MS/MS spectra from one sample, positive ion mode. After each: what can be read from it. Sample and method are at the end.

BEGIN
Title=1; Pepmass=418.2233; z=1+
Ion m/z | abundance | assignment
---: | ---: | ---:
95.0856 | 7.7 | C7H11+
130.0653 | 22.9 | 
171.0808 | 23.4 | C12H11O+
195.0807 | 7.2 | C14H11O+
197.0965 | 29.0 | C14H13O+
209.0965 | 28.4 | C15H13O+
211.1120 | 23.7 | C15H15O+
221.0968 | 15.6 | C16H13O+
223.1121 | 23.0 | C16H15O+
225.1284 | 12.7 | C16H17O+
235.1112 | 8.9 | 
237.1267 | 8.8 | C17H17O+
267.1021 | 12.4 | 
277.1605 | 10.5 | C20H21O+
283.1499 | 7.8 | C22H19+
289.1543 | 18.9 | 
291.1753 | 8.5 | C21H23O+
301.1579 | 26.6 | C22H21O+
303.1761 | 18.5 | C22H23O+
319.1699 | 36.4 | C22H23O2+ loss of CH9NO4
321.1855 | 20.1 | C22H25O2+ loss of CH7NO4
329.1539 | 33.4 | C23H21O2+ loss of H11NO4
332.1424 | 15.6 | C22H20O3+•
337.1803 | 88.1 | C22H25O3+ loss of CH7NO3
339.1960 | 29.7 | C22H27O3+ loss of CH5NO3
347.1646 | 99.7 | C23H23O3+ loss of H9NO3
365.1754 | 100.0 | C23H25O4+ loss of 2 H2O + NH3
383.1869 | 8.4 | C23H27O5+ loss of H2O + NH3
END
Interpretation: The ion is C23H32NO6+. Retention 283 s.

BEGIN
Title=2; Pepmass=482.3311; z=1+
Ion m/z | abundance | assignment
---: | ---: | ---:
75.0267 | 99.1 | C3H7S+
92.0530 | 18.9 | C3H10NS+
119.0858 | 4.1 | C9H11+
133.1014 | 4.1 | C10H13+
145.1015 | 4.0 | C11H13+
147.1171 | 5.4 | C11H15+
157.1017 | 3.7 | C12H13+
159.1170 | 7.1 | C12H15+
161.1327 | 4.5 | C12H17+
174.0949 | 15.6 | C8H16NOS+
185.1326 | 4.4 | C14H17+
199.1482 | 7.5 | C15H19+
209.1328 | 13.7 | C16H17+
211.1482 | 4.5 | C16H19+
213.1640 | 13.7 | C16H21+
223.1484 | 4.6 | C17H19+
225.1639 | 5.8 | C17H21+
227.1439 | 10.5 | C16H19O+
227.1793 | 9.6 | C17H23+
241.1589 | 4.2 | C17H21O+
241.1952 | 5.0 | C18H25+
295.2424 | 4.9 | 
319.2425 | 23.2 | C24H31+
337.2530 | 42.9 | C24H33O+
380.2947 | 7.8 | C26H38NO+
428.2988 | 100.0 | C27H42NOS+ loss of 3 H2O
446.3094 | 37.6 | C27H44NO2S+ loss of 2 H2O
464.3233 | 4.7 | 
END
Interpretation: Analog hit: Met-CA | CSCCC(NC(=O)CCC(C)C1CCC2C3C(O)CC4CC(O)CCC4(C)C3CC(O)C12C)C(=O)O | [M+H]+ | delta -58.0055 | -C2H2O2. 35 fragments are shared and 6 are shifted. Ion C27H48NO4S+, neutral C27H47NO4S. The formula is firmer than the structure. Retention 277 s.

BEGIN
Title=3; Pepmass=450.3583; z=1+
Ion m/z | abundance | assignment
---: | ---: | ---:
81.0701 | 8.2 | C6H9+
93.0701 | 3.4 | 
95.0857 | 12.5 | C7H11+
107.0856 | 6.7 | C8H11+
109.1014 | 8.9 | C8H13+
119.0855 | 4.0 | C9H11+
121.1015 | 6.7 | C9H13+
123.1171 | 3.3 | 
133.1012 | 4.5 | C10H13+
135.1170 | 8.9 | C10H15+
147.1170 | 6.8 | C11H15+
149.1328 | 8.8 | C11H17+
161.1328 | 11.8 | C12H17+
163.1484 | 5.2 | C12H19+
175.1484 | 10.5 | C13H19+
187.1481 | 3.7 | 
189.1641 | 7.5 | C14H21+
201.1640 | 7.2 | C15H21+
203.1801 | 7.2 | C15H23+
215.1798 | 11.3 | C16H23+
229.1956 | 5.2 | C17H25+
243.2110 | 7.7 | C18H27+
257.2265 | 5.3 | C19H29+
265.1790 | 3.2 | 
305.2101 | 4.4 | C19H29O3+
333.2430 | 4.6 | C21H33O3+
397.3104 | 13.6 | C27H41O2+ loss of 2 H2O + NH3
415.3212 | 100.0 | C27H43O3+ loss of H2O + NH3
END
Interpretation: The ion is C27H48NO4+. Class: Steroids and steroid derivatives. Retention 270 s.

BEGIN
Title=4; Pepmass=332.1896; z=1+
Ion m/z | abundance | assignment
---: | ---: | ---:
79.0545 | 2.6 | C6H7+
81.0702 | 13.1 | C6H9+
83.0858 | 3.4 | C6H11+
91.0544 | 3.6 | C7H7+
93.0699 | 3.2 | C7H9+
95.0857 | 17.1 | C7H11+
97.1016 | 2.0 | C7H13+
98.9841 | 2.1 | 
105.0701 | 2.1 | C8H9+
107.0854 | 4.2 | C8H11+
108.0115 | 3.2 | C2H6NO2S+
109.1013 | 11.9 | C8H13+
119.0859 | 5.2 | C9H11+
121.1018 | 3.1 | C9H13+
123.1169 | 6.7 | C9H15+
126.0222 | 100.0 | C2H8NO3S+
128.1074 | 4.4 | 
133.1013 | 6.3 | C10H13+
147.1167 | 4.9 | C11H15+
189.1638 | 9.1 | C14H21+
207.1749 | 7.5 | C14H23O+
231.0479 | 2.7 | 
279.2306 | 3.3 | 
332.1898 | 15.6 | precursor
END
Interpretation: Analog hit: FA 18:2 amide of taurine | [M+H]+ | delta -56.0626 | -C4H8. 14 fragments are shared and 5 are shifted. That gives C16H29NO4S ([M+H]+). Suggests C4H8 fewer (shorter chain). Treat the relationship as a lead only. Retention 292 s.

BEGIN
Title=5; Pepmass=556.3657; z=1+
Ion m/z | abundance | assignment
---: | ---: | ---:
95.0857 | 5.3 | C7H11+
107.0858 | 8.5 | C8H11+
109.1015 | 5.1 | C8H13+
119.0858 | 6.8 | C9H11+
121.1013 | 8.1 | C9H13+
135.1169 | 6.7 | C10H15+
136.0759 | 49.1 | C8H10NO+
147.1170 | 6.5 | C11H15+
149.1326 | 5.1 | C11H17+
159.1167 | 7.4 | C12H15+
161.1329 | 6.5 | C12H17+
165.0549 | 48.6 | C9H9O3+
182.0816 | 100.0 | C9H12NO3+
201.1642 | 5.4 | C15H21+
211.1485 | 8.0 | C16H19+
213.1640 | 5.5 | C16H21+
215.1796 | 7.7 | C16H23+
225.1642 | 9.3 | C17H21+
227.1802 | 6.1 | C17H23+
229.1588 | 6.5 | C16H21O+
239.1795 | 7.8 | C18H23+
243.1743 | 5.2 | C17H23O+
264.1241 | 5.9 | C14H18NO4+
297.2220 | 5.6 | C21H29O+
321.2582 | 29.8 | C24H33+
339.2693 | 42.5 | C24H35O+
520.3427 | 76.7 | C33H46NO4+ loss of 2 H2O
538.3525 | 6.1 | C33H48NO5+ loss of H2O
END
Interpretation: [M+H]+, C33H49NO6, C12CCC3CC(O)CCC3(C)C1CC(O)C1(C)C(C(C)CCC(=O)NC(Cc3ccc(O)cc3)C(=O)O)CCC21, Tyr-DCA [level 2] Ambiguous: Tyr-CDCA (CC(CCC(=O)NC(Cc1ccc(O)cc1)C(=O)O)C1CCC2C3C(O)CC4CC(O)CCC4(C)C3CCC12C) fits too. Retention 299 s.

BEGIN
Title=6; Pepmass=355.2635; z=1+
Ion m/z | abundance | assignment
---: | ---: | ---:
81.0701 | 4.5 | C6H9+
93.0700 | 3.5 | 
95.0857 | 4.8 | C7H11+
107.0856 | 4.6 | C8H11+
109.1013 | 5.7 | C8H13+
119.0854 | 3.1 | 
121.1015 | 4.2 | C9H13+
133.1014 | 3.2 | 
145.1014 | 50.0 | C11H13+
147.1170 | 7.2 | C11H15+
149.1327 | 18.9 | C11H17+
159.1171 | 6.9 | C12H15+
161.1326 | 4.5 | C12H17+
163.1479 | 3.4 | 
173.1328 | 2.9 | 
185.1328 | 3.7 | 
199.1487 | 9.0 | C15H19+
201.1640 | 5.8 | C15H21+
213.1639 | 8.2 | C16H21+
215.1799 | 6.2 | C16H23+
227.1439 | 3.8 | 
227.1797 | 4.9 | C17H23+
245.1540 | 6.1 | C16H21O2+
259.1696 | 3.1 | 
309.2580 | 100.0 | C23H33+ loss of CH2O2
319.2425 | 4.0 | C24H31+ loss of 2 H2O
337.2527 | 15.2 | C24H33O+ loss of H2O
355.2638 | 74.5 | precursor
END
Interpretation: The ion is C24H35O2+. Class: Steroids and steroid derivatives. Possibly formed in the source. Retention 302 s.

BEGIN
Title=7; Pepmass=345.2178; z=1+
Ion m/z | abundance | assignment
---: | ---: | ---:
123.0553 | 2.6 | 
146.0603 | 18.7 | C9H8NO+
147.0555 | 21.5 | C8H7N2O+
161.0708 | 6.6 | C9H9N2O+
162.0542 | 2.4 | 
172.0395 | 4.9 | C10H6NO2+
184.0760 | 3.3 | 
187.0866 | 2.5 | 
205.0608 | 5.9 | C10H9N2O3+
206.0690 | 9.9 | 
207.0767 | 6.8 | C10H11N2O3+
216.0666 | 4.5 | C12H10NO3+
219.0767 | 12.8 | C11H11N2O3+
284.2013 | 32.3 | C19H26NO+ loss of CH3NO2
285.1965 | 100.0 | C18H25N2O+ loss of C2H4O2
299.2117 | 2.7 | 
310.1810 | 2.1 | 
327.2075 | 3.2 | 
345.2178 | 99.4 | precursor
END
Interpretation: C20H29N2O3+; most likely C20H28N2O3 as [M+H]+. No structure assigned. Retention 269 s.

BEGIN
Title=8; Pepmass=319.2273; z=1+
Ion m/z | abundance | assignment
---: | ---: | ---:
93.0699 | 6.4 | C7H9+
95.0857 | 11.0 | C7H11+
107.0855 | 9.9 | C8H11+
109.1013 | 33.2 | C8H13+
123.1170 | 25.7 | C9H15+
133.1011 | 14.1 | C10H13+
135.1167 | 6.6 | C10H15+
145.1011 | 8.9 | C11H13+
147.1168 | 20.1 | C11H15+
149.0961 | 7.3 | C10H13O+
149.1327 | 7.0 | C11H17+
151.1117 | 24.0 | C10H15O+
159.1172 | 8.4 | C12H15+
163.1121 | 6.7 | C11H15O+
173.1333 | 11.8 | C13H17+
185.1326 | 6.1 | C14H17+
193.1224 | 21.3 | C12H17O2+
199.1485 | 12.8 | C15H19+
217.1231 | 6.3 | C14H17O2+
217.1589 | 7.3 | C15H21O+
227.1793 | 5.7 | C17H23+ loss of C3H8O3
245.1540 | 7.3 | C16H21O2+ loss of C4H10O
245.2269 | 7.5 | C18H29+ loss of C2H2O3
255.2110 | 80.6 | C19H27+ loss of CH2O2 + H2O
263.1651 | 12.3 | C16H23O3+ loss of C4H8
273.2219 | 100.0 | C19H29O+ loss of CH2O2
301.2166 | 55.2 | C20H29O2+ loss of H2O
319.2268 | 58.9 | precursor
END
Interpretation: The ion is C20H31O3+. Class: Prenol lipids. Retention 272 s.

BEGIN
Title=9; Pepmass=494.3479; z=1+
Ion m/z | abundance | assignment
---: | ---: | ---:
81.0702 | 5.0 | C6H9+
95.0855 | 5.8 | C7H11+
102.0551 | 28.5 | C4H8NO2+
107.0856 | 6.0 | C8H11+
109.1014 | 5.1 | C8H13+
119.0856 | 4.1 | C9H11+
120.0657 | 88.6 | C4H10NO3+
133.1010 | 5.7 | C10H13+
135.1169 | 9.0 | C10H15+
147.1173 | 5.7 | C11H15+
159.1171 | 6.3 | C12H15+
161.1326 | 7.9 | C12H17+
199.1482 | 4.7 | C15H19+
201.1634 | 6.3 | C15H21+
202.1071 | 5.2 | C9H16NO4+
211.1482 | 7.9 | C16H19+
213.1641 | 6.8 | C16H21+
215.1798 | 8.6 | C16H23+
225.1644 | 8.9 | C17H21+
227.1792 | 4.8 | C17H23+
229.1595 | 7.3 | C16H21O+
239.1794 | 4.8 | C18H23+
297.2220 | 5.8 | 
321.2580 | 30.3 | 
339.2688 | 45.5 | 
440.3160 | 5.5 | C28H42NO3+ loss of 3 H2O
458.3269 | 100.0 | C28H44NO4+ loss of 2 H2O
476.3380 | 8.7 | C28H46NO5+ loss of H2O
END
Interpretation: [M+H]+ of Thr-DCA (C28H47NO6); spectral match. CC(O)C(NC(=O)CCC(C)C1CCC2C3CCC4CC(O)CCC4(C)C3CC(O)C12C)C(=O)O The isomer Thr-HDCA (CC(O)C(NC(=O)CCC(C)C1CCC2C3CC(O)C4CC(O)CCC4(C)C3CCC12C)C(=O)O) fits about as well. Retention 271 s.

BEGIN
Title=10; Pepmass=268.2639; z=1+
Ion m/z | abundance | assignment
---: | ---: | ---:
79.0545 | 2.8 | C6H7+
81.0702 | 3.7 | C6H9+
82.0652 | 1.9 | C5H8N+
83.0493 | 1.4 | C5H7O+
83.0857 | 3.5 | C6H11+
86.0605 | 1.0 | C4H8NO+
90.9766 | 1.2 | 
93.0702 | 2.0 | C7H9+
95.0855 | 4.7 | C7H11+
97.0650 | 1.1 | C6H9O+
97.1014 | 2.0 | C7H13+
107.0855 | 2.1 | C8H11+
109.1012 | 2.2 | C8H13+
111.1172 | 0.9 | C8H15+
121.1013 | 3.0 | C9H13+
135.1173 | 1.2 | C10H15+
184.0974 | 1.0 | 
197.1901 | 1.1 | C13H25O+ loss of C4H9N
211.1231 | 4.1 | 
238.2533 | 14.7 | C16H32N+ loss of CH2O
250.2532 | 10.2 | C17H32N+ loss of H2O
268.2639 | 100.0 | precursor
END
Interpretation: The ion is C17H34NO+. Retention 283 s.

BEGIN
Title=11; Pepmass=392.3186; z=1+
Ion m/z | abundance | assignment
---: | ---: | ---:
81.0701 | 7.1 | C6H9+
95.0857 | 5.3 | C7H11+
100.0759 | 8.1 | C5H10NO+
107.0858 | 7.8 | C8H11+
109.1014 | 5.3 | C8H13+
119.0859 | 4.9 | C9H11+
121.1013 | 7.4 | C9H13+
133.1013 | 6.2 | C10H13+
135.1170 | 13.3 | C10H15+
147.1171 | 9.0 | C11H15+
149.0236 | 8.5 | C8H5O3+
149.1326 | 6.9 | C11H17+
159.1169 | 4.6 | C12H15+
161.1326 | 10.3 | C12H17+
175.1484 | 8.1 | C13H19+
189.1640 | 5.0 | C14H21+
201.1641 | 7.7 | C15H21+
203.1438 | 5.0 | C14H19O+
211.1484 | 8.6 | C16H19+
215.1797 | 13.5 | C16H23+
225.1643 | 4.5 | 
229.1599 | 7.5 | 
229.1951 | 4.5 | C17H25+
243.2109 | 4.6 | C18H27+
321.2583 | 28.6 | C24H33+ loss of H9NO3
339.2690 | 45.7 | C24H35O+ loss of 2 H2O + NH3
356.2958 | 100.0 | C24H38NO+ loss of 2 H2O
357.2793 | 28.9 | C24H37O2+ loss of H2O + NH3
END
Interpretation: Formula only (level 4): ion C24H42NO3+; adduct uncertain. Retention 284 s.

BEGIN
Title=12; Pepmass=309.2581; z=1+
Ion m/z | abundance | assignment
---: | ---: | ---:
81.0703 | 4.2 | C6H9+
83.0856 | 2.0 | C6H11+
91.0544 | 2.3 | C7H7+
93.0702 | 2.7 | C7H9+
95.0855 | 4.8 | C7H11+
105.0700 | 2.1 | C8H9+
107.0855 | 5.9 | C8H11+
109.1014 | 4.5 | C8H13+
119.0857 | 2.3 | C9H11+
121.1017 | 2.8 | C9H13+
123.1172 | 1.4 | 
131.0860 | 1.5 | 
133.1015 | 2.3 | C10H13+
145.1013 | 39.5 | C11H13+
147.1169 | 6.0 | C11H15+
149.1326 | 15.7 | C11H17+
157.1012 | 1.9 | C12H13+
159.1173 | 3.8 | C12H15+
161.1329 | 6.5 | C12H17+
163.1484 | 2.4 | C12H19+
187.1489 | 1.8 | C14H19+
199.1486 | 8.6 | C15H19+
201.1639 | 9.7 | C15H21+
213.1642 | 6.2 | C16H21+ loss of C7H12
215.1796 | 7.7 | C16H23+ loss of C7H10
227.1796 | 6.0 | C17H23+ loss of C6H10
253.1945 | 1.5 | 
309.2583 | 100.0 | precursor
END
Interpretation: The ion is C23H33+. Possibly formed in the source. Retention 302 s.

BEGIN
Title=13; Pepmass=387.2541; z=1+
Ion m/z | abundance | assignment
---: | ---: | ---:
81.0700 | 4.0 | 
95.0855 | 3.7 | 
97.0651 | 4.3 | C6H9O+
105.0700 | 3.7 | 
107.0855 | 4.7 | C8H11+
109.1013 | 4.4 | C8H13+
115.0867 | 20.6 | 
119.0856 | 4.2 | C9H11+
145.1013 | 7.1 | C11H13+
155.0859 | 17.4 | C12H11+
157.1010 | 6.5 | C12H13+
169.1018 | 5.0 | C13H13+
171.1173 | 3.5 | 
173.0967 | 15.3 | C12H13O+
183.1176 | 14.7 | C14H15+
195.1173 | 5.3 | C15H15+
197.1330 | 8.5 | C15H17+
209.1327 | 6.3 | C16H17+
210.1411 | 5.9 | 
211.1489 | 5.4 | C16H19+
230.1134 | 7.2 | 
233.1540 | 4.6 | C15H21O2+
275.1799 | 4.3 | C21H23+
311.2007 | 26.8 | C21H27O2+ loss of C3H8O2
333.2224 | 7.5 | C24H29O+ loss of 3 H2O
351.2320 | 13.6 | C24H31O2+ loss of 2 H2O
369.2428 | 100.0 | C24H33O3+ loss of H2O
387.2570 | 35.7 | precursor
END
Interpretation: The ion is C24H35O4+. Class: Steroids and steroid derivatives. Retention 282 s.

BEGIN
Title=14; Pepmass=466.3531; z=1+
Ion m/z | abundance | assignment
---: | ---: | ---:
81.0702 | 8.3 | C6H9+
95.0858 | 12.9 | C7H11+
107.0856 | 6.3 | C8H11+
109.1015 | 5.1 | C8H13+
119.0859 | 6.5 | C9H11+
121.1014 | 7.2 | C9H13+
126.0221 | 22.8 | 
133.1013 | 6.4 | C10H13+
135.1168 | 8.6 | C10H15+
145.1013 | 6.5 | C11H13+
149.1327 | 5.6 | C11H17+
159.1172 | 10.0 | C12H15+
161.1326 | 5.0 | C12H17+
173.1325 | 6.0 | C13H17+
199.1476 | 8.7 | C15H19+
213.1636 | 10.3 | C16H21+
227.1805 | 6.3 | C17H23+
241.1958 | 7.3 | C18H25+
253.1952 | 5.6 | C19H25+
255.2107 | 5.0 | C19H27+
271.2063 | 12.0 | 
323.2720 | 5.2 | 
341.2833 | 5.2 | C24H37O+
377.2844 | 7.0 | C27H37O+ loss of H11NO4
395.2955 | 46.4 | C27H39O2+ loss of H9NO3
413.3056 | 100.0 | C27H41O3+ loss of 2 H2O + NH3
431.3159 | 58.6 | C27H43O4+ loss of H2O + NH3
449.3264 | 6.3 | C27H45O5+ loss of NH3
END
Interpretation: C27H48NO5+; most likely C27H44O5 as [M+NH4]+. No structure assigned. Class: Steroids and steroid derivatives. Retention 295 s.
Ranked candidates for C27H44O5 [M+NH4]+: CC(=CCCC(C)C1CCC2C3C(O)CC4CC(O)CCC4(C)C3CC(O)C12C)C(=O)O 13%; CC(CCC(O)C(C)C(=O)O)C1CCC2C3C(O)C=C4CC(O)CCC4(C)C3CCC12C 7%; something else 80%

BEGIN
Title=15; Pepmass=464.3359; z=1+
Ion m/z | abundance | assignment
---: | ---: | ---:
81.0701 | 8.0 | C6H9+
90.0551 | 36.4 | C3H8NO2+
95.0856 | 6.7 | C7H11+
107.0856 | 5.7 | C8H11+
109.1014 | 5.3 | C8H13+
119.0856 | 4.7 | C9H11+
121.1013 | 7.8 | C9H13+
126.0224 | 4.6 | 
133.1012 | 5.1 | C10H13+
135.1172 | 9.0 | C10H15+
145.1014 | 5.5 | C11H13+
147.1172 | 7.3 | C11H15+
159.1169 | 5.3 | C12H15+
161.1328 | 7.4 | C12H17+
172.0969 | 8.5 | C8H14NO3+
175.1484 | 5.3 | C13H19+
177.1278 | 6.5 | C12H17O+
201.1638 | 6.9 | C15H21+
211.1481 | 5.8 | C16H19+
215.1796 | 9.2 | C16H23+
225.1643 | 4.5 | C17H21+
229.1589 | 4.3 | C16H21O+
243.1753 | 4.6 | C17H23O+
291.2327 | 10.8 | 
321.2585 | 24.0 | C24H33+
339.2689 | 32.7 | C24H35O+
428.3164 | 100.0 | C27H42NO3+ loss of 2 H2O
446.3277 | 6.2 | C27H44NO4+ loss of H2O
END
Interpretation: Ala-DCA, C27H45NO5, [M+H]+, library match (level 2). SMILES CC(NC(=O)CCC(C)C1CCC2C3CCC4CC(O)CCC4(C)C3CC(O)C12C)C(=O)O The isomer Alanine conjugated chenodeoxycholic acid (CC(NC(=O)CCC(C)C1CCC2C3C(O)CC4CC(O)CCC4(C)C3CCC12C)C(=O)O) fits about as well. Retention 291 s.

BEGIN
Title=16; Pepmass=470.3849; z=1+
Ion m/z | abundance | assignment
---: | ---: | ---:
81.0701 | 7.0 | C6H9+
95.0857 | 7.0 | C7H11+
105.0703 | 4.4 | C8H9+
107.0857 | 6.8 | C8H11+
109.1014 | 11.1 | C8H13+
119.0857 | 5.2 | C9H11+
121.1017 | 4.3 | C9H13+
123.1174 | 4.9 | C9H15+
133.1013 | 5.8 | C10H13+
135.1174 | 5.1 | C10H15+
145.1013 | 13.4 | C11H13+
147.1170 | 7.5 | C11H15+
159.1172 | 14.4 | C12H15+
161.1329 | 6.6 | C12H17+
173.1331 | 6.3 | C13H17+
199.1490 | 4.6 | C15H19+
213.1646 | 7.6 | C16H21+
227.1799 | 7.1 | C17H23+
241.1948 | 5.4 | C18H25+
253.1958 | 9.1 | C19H25+
255.2116 | 9.1 | C19H27+
271.2070 | 4.5 | 
299.2388 | 4.3 | 
363.3049 | 7.6 | 
381.3157 | 63.4 | C27H41O+ loss of H11NO4
399.3264 | 100.0 | C27H43O2+ loss of H9NO3
417.3368 | 83.6 | C27H45O3+ loss of 2 H2O + NH3
429.2627 | 14.0 | 
END
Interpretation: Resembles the [M+NH4]+ spectrum of trihydroxycholestanoic acid (CC(CCCC(C)C1CCC2C3C(O)CC4CC(O)CCC4(C)C3CC(O)C12C)C(=O)O, m/z 468.3684); the precursor differs by +H2. 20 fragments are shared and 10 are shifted. Formula C27H48O5, [M+NH4]+. Suggests two more hydrogens (a reduced form). The scaffold is a hypothesis. Retention 271 s.

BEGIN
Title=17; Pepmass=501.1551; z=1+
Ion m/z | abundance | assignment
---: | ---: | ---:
95.0492 | 3.1 | 
107.0493 | 100.0 | C7H7O+
123.0442 | 7.5 | C7H7O2+
139.0391 | 4.4 | C7H7O3+
151.0392 | 11.3 | C8H7O3+
165.0184 | 12.3 | C8H5O4+
177.0186 | 18.7 | C9H5O4+
183.0293 | 4.1 | C8H7O5+
191.0339 | 7.7 | C10H7O4+
195.0290 | 28.5 | C9H7O5+
207.0287 | 3.3 | 
227.0708 | 6.1 | C14H11O3+
243.0659 | 6.2 | C14H11O4+
245.0815 | 6.5 | C14H13O4+
253.0490 | 3.6 | 
255.0657 | 12.0 | C15H11O4+
259.0610 | 11.8 | C14H11O5+
267.0656 | 7.3 | C16H11O4+
271.0601 | 16.2 | C15H11O5+
285.0754 | 3.4 | 
289.0718 | 10.3 | C15H13O6+
301.0718 | 17.6 | C16H13O6+
303.0878 | 3.1 | 
313.0712 | 42.5 | C17H13O6+
349.1060 | 8.8 | C21H17O5+
377.1039 | 5.7 | C22H17O6+
395.1132 | 26.1 | C22H19O7+
407.1129 | 38.5 | C23H19O7+ loss of C6H6O
END
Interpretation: C29H25O8+; most likely C29H24O8 as [M+H]+. No structure assigned. Class: Diarylheptanoids. Retention 288 s.
Ranked candidates for C29H24O8 [M+H]+: gericudranin D, O=C1c2c(O)c(Cc3ccc(O)cc3)c(O)c(Cc3ccc(O)cc3)c2OC(c2ccc(O)cc2)C1O 14%; something else 86%

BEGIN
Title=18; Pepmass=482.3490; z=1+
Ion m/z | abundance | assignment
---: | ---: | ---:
81.0702 | 4.4 | C6H9+
95.0856 | 4.3 | C7H11+
107.0856 | 6.4 | C8H11+
109.1015 | 4.6 | C8H13+
119.0859 | 4.7 | C9H11+
121.1013 | 5.6 | C9H13+
133.1012 | 6.8 | C10H13+
145.1013 | 8.6 | C11H13+
147.1170 | 9.3 | C11H15+
157.1010 | 4.3 | C12H13+
159.1171 | 10.6 | C12H15+
161.1329 | 6.5 | C12H17+
171.1168 | 4.4 | C13H15+
173.1332 | 4.6 | C13H17+
187.1487 | 4.5 | C14H19+
201.1642 | 4.6 | C15H21+
213.1642 | 10.1 | C16H21+
227.1787 | 6.2 | C17H23+
253.1952 | 19.5 | C19H25+
271.2057 | 5.3 | 
281.2264 | 6.4 | 
295.2435 | 5.9 | 
367.2995 | 8.5 | 
383.2966 | 10.0 | 
386.2234 | 5.5 | 
393.2806 | 11.0 | C27H37O2+ loss of H11NO4
411.2898 | 100.0 | C27H39O3+ loss of H9NO3
429.3004 | 85.7 | C27H41O4+ loss of 2 H2O + NH3
END
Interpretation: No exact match. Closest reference: trihydroxycholestanoic acid, CC(CCCC(C)C1CCC2C3C(O)CC4CC(O)CCC4(C)C3CC(O)C12C)C(=O)O ([M+NH4]+ 468.3684), shifted by +13.9793 (+O -H2). (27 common, 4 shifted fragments) So [M+NH4]+ of C27H44O6. Reads as CH2 oxidized to a carbonyl. The formula is firmer than the structure. Retention 289 s.

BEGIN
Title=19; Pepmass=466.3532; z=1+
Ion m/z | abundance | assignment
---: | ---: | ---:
109.1016 | 2.2 | C8H13+
126.0219 | 2.4 | 
145.1012 | 4.1 | C11H13+
159.1172 | 2.4 | C12H15+
184.0731 | 7.4 | 
251.1800 | 2.2 | C19H23+
253.1954 | 3.8 | C19H25+
269.1902 | 4.1 | 
301.2175 | 2.2 | 
377.2846 | 3.0 | C27H37O+ loss of H11NO4
395.2953 | 33.9 | C27H39O2+ loss of H9NO3
413.3054 | 100.0 | C27H41O3+ loss of 2 H2O + NH3
466.3543 | 10.3 | precursor
END
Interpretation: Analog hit: trihydroxycholestanoic acid | CC(CCCC(C)C1CCC2C3C(O)CC4CC(O)CCC4(C)C3CC(O)C12C)C(=O)O | [M+NH4]+ | delta -2.0157 | -H2. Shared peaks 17, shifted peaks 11. Likely C27H44O5, observed as [M+NH4]+. Most simply two fewer hydrogens (one more ring or double bond), position undetermined. The scaffold is a hypothesis. Retention 273 s.

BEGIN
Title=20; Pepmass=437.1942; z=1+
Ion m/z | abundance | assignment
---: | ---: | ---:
81.0632 | 0.6 | 
81.0701 | 1.0 | C6H9+
95.0864 | 0.8 | C7H11+
126.0224 | 1.1 | 
259.0958 | 1.0 | 
290.9913 | 0.8 | 
294.3531 | 0.8 | 
303.1205 | 10.7 | C15H20NaO5+
374.2771 | 1.2 | 
419.2397 | 1.4 | 
437.1939 | 100.0 | precursor
END
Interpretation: C24H30NaO6+; most likely C24H30O6 as [M+Na]+. No structure assigned. Retention 301 s.
Ranked candidates for C24H30O6 [M+Na]+: Dimethyldibenzylidene sorbitol, Cc1ccc(C2OC3COC(c4ccc(C)c(C)c4)OC3C(C(O)CO)O2)cc1C 22%; CCc1ccc(C2OC3COC(c4ccc(CC)cc4)OC3C(C(O)CO)O2)cc1 5%; Cc1ccc(C2OC3COC(c4ccc(C)cc4C)OC3C(C(O)CO)O2)c(C)c1 5%; Cc1ccc(C2OCC(C3OC(c4ccc(C)c(C)c4)OC3C(O)CO)O2)cc1C 4%; something else 64%

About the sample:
Organism or sample type: Mus musculus
Instrument: Q Exactive
Run details: material: feces
Study: IHCair BSH mouse fecal QE
Accession: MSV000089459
